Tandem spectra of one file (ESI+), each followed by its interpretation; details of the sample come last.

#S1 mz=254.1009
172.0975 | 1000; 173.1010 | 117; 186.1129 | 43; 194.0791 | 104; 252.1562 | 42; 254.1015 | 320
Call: Likely formula C10H17NO5 ([M+Na]+, ion C10H17NNaO5+). Likely class: Carboxylic acids and derivatives. Eluted at 696 s.
Fragment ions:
  254.1015 = C10H17NNaO5+ (precursor)
  194.0791 = C8H13NNaO3+
  186.1129 = C9H16NO3+
  172.0975 = C8H14NO3+
Ranked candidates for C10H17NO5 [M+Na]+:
  2-[acetyl(2-acetyloxyethyl)amino]ethyl acetate, CC(=O)OCCN(CCOC(C)=O)C(C)=O: 0.42
  (2-acetamido-3-acetyloxybutyl) acetate, CC(=O)NC(COC(C)=O)C(C)OC(C)=O: 0.04
  CC(=O)OCC(COC(C)=O)N(C)C(C)=O (in silico): 0.03
  other: 0.51

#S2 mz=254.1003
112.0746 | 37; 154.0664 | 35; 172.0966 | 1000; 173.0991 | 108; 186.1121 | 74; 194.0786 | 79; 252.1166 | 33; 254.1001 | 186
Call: Likely formula C10H17NO5 ([M+Na]+, ion C10H17NNaO5+). Likely class: Carboxylic acids and derivatives. Eluted at 698 s.
Fragment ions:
  254.1001 = C10H17NNaO5+ (precursor)
  194.0786 = C8H13NNaO3+
  186.1121 = C9H16NO3+
  172.0966 = C8H14NO3+
Ranked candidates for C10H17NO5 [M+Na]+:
  2-[acetyl(2-acetyloxyethyl)amino]ethyl acetate, CC(=O)OCCN(CCOC(C)=O)C(C)=O: 0.42
  (2-acetamido-3-acetyloxybutyl) acetate, CC(=O)NC(COC(C)=O)C(C)OC(C)=O: 0.04
  CC(=O)OCC(COC(C)=O)N(C)C(C)=O (in silico): 0.03
  other: 0.51

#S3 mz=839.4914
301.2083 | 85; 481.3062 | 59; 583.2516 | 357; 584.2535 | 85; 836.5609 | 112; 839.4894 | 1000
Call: Ion formula C46H72NaO12+; adduct and structure open. Eluted at 722 s.
Fragment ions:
  839.4894 = C46H72NaO12+ (precursor)
  583.2516 = C30H40NaO10+
  481.3062 = C32H42NaO2+

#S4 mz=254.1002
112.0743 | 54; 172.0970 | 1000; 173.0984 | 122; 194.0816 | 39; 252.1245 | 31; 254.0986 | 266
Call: Likely formula C10H17NO5 ([M+Na]+, ion C10H17NNaO5+). Eluted at 727 s.
Fragment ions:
  254.0986 = C10H17NNaO5+ (precursor)
  172.0970 = C8H14NO3+
  112.0743 = C4H11NNaO+
Ranked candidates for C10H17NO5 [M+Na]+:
  2-[acetyl(2-acetyloxyethyl)amino]ethyl acetate, CC(=O)OCCN(CCOC(C)=O)C(C)=O: 0.42
  (2-acetamido-3-acetyloxybutyl) acetate, CC(=O)NC(COC(C)=O)C(C)OC(C)=O: 0.04
  CC(=O)OCC(COC(C)=O)N(C)C(C)=O (in silico): 0.03
  other: 0.51

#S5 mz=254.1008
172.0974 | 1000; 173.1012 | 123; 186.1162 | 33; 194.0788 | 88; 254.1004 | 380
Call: Likely formula C10H17NO5 ([M+Na]+, ion C10H17NNaO5+). Likely class: Carboxylic acids and derivatives. Eluted at 729 s.
Fragment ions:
  254.1004 = C10H17NNaO5+ (precursor)
  194.0788 = C8H13NNaO3+
  172.0974 = C8H14NO3+
Ranked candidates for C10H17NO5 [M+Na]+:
  2-[acetyl(2-acetyloxyethyl)amino]ethyl acetate, CC(=O)OCCN(CCOC(C)=O)C(C)=O: 0.42
  (2-acetamido-3-acetyloxybutyl) acetate, CC(=O)NC(COC(C)=O)C(C)OC(C)=O: 0.04
  CC(=O)OCC(COC(C)=O)N(C)C(C)=O (in silico): 0.03
  other: 0.51

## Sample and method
Mass spectrometer: maXis
Study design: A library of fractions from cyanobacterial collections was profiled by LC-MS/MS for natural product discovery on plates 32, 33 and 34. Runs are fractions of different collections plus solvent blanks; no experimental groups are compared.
Run type: blank
Data set: Cyanobacteria Plate 32 33 34
